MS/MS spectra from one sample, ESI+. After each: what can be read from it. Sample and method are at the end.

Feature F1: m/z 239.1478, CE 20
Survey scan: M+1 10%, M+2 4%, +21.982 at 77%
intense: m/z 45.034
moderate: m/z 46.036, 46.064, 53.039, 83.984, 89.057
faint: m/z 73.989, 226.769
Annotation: Likely formula C10H22O6 ([M+H]+, ion C10H23O6+). Likely class: Organooxygen compounds. tR 29.7 min.
Peaks:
- 53.039: C4H5+
- 45.034: C2H5O+
Possible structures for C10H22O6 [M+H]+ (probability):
- pentaethylene glycol, OCCOCCOCCOCCOCCO (0.30)
- something else (0.70)

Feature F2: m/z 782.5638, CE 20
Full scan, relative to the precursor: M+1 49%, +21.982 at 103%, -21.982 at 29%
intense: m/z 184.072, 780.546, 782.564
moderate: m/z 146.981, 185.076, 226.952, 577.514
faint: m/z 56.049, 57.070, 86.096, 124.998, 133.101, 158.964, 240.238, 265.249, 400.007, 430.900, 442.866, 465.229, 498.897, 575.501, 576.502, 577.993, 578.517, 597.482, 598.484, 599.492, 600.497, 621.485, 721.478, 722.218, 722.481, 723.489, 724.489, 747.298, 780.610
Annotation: Ion formula C42H82NNaO8P+; adduct and structure open. Likely class: Glycerophospholipids. This ion alone may not settle the call. tR 21.1 min.
Peaks:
- 782.564: C42H82NNaO8P+ precursor
- 577.514: C35H70NaO4+
- 146.981: C2H5NaO4P+

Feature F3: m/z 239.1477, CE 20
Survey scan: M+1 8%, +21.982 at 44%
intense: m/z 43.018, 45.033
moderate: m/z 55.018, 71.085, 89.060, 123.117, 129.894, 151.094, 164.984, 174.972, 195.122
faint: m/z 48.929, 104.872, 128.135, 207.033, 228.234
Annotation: Likely formula C10H22O6 ([M+H]+, ion C10H23O6+). tR 24.4 min.
Peaks:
- 195.122: C8H19O5+ (loss of C2H4O)
- 123.117: C9H15+
- 89.060: C4H9O2+
- 71.085: C5H11+
- 55.018: C3H3O+
- 45.033: C2H5O+
- 43.018: C2H3O+
Possible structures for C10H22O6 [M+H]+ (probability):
- pentaethylene glycol, OCCOCCOCCOCCOCCO (0.24)
- something else (0.76)

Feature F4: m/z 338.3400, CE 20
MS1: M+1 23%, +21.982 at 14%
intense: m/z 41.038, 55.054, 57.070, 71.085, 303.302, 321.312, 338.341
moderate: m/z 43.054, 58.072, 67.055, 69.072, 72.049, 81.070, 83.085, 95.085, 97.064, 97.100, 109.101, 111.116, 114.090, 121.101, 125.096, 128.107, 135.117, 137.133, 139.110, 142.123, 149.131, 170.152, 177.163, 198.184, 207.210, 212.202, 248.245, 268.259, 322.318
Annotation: Ion formula C22H44NO+; adduct and structure open. tR 20.8 min.
Peaks:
- 338.341: C22H44NO+ precursor
- 207.210: C15H27+
- 198.184: C12H24NO+
- 177.163: C13H21+
- 149.131: C11H17+
- 142.123: C8H16NO+
- 139.110: C9H15O+
- 137.133: C10H17+
- 135.117: C10H15+
- 128.107: C7H14NO+
- 125.096: C8H13O+
- 121.101: C9H13+
- 111.116: C8H15+
- 109.101: C8H13+
- 97.100: C7H13+
- 97.064: C6H9O+
- 95.085: C7H11+
- 83.085: C6H11+
- 81.070: C6H9+
- 71.085: C5H11+
- 57.070: C4H9+
- 55.054: C4H7+
- 43.054: C3H7+
- 41.038: C3H5+

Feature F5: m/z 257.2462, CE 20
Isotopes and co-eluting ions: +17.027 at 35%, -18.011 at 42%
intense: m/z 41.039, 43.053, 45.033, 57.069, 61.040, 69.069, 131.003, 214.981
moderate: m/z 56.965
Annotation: Ion formula C16H33O2+; adduct and structure open. tR 23.8 min.
Peaks:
- 69.069: C5H9+
- 57.069: C4H9+
- 45.033: C2H5O+
- 43.053: C3H7+
- 41.039: C3H5+
Possible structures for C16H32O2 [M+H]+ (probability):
- Palmitic acid, CCCCCCCCCCCCCCCC(=O)O (0.13)
- Hexyl decanoate, CCCCCCCCCC(=O)OCCCCCC (0.04)
- something else (0.83)

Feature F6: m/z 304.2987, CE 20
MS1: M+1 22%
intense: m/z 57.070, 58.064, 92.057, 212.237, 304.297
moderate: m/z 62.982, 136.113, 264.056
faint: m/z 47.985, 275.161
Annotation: Ion formula C21H38N+; adduct and structure open. tR 20.9 min.
Peaks:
- 304.297: C21H38N+ precursor
- 212.237: C14H30N+ (loss of C7H8)
- 58.064: C3H8N+
- 57.070: C4H9+

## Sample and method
Organism: Homo sapiens
Instrument: Bruker TIMS tof MS
Study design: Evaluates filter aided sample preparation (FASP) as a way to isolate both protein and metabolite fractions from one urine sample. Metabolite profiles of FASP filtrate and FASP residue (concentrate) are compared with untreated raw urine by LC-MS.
Material: urine
Extract: FASP residue (concentrate)
This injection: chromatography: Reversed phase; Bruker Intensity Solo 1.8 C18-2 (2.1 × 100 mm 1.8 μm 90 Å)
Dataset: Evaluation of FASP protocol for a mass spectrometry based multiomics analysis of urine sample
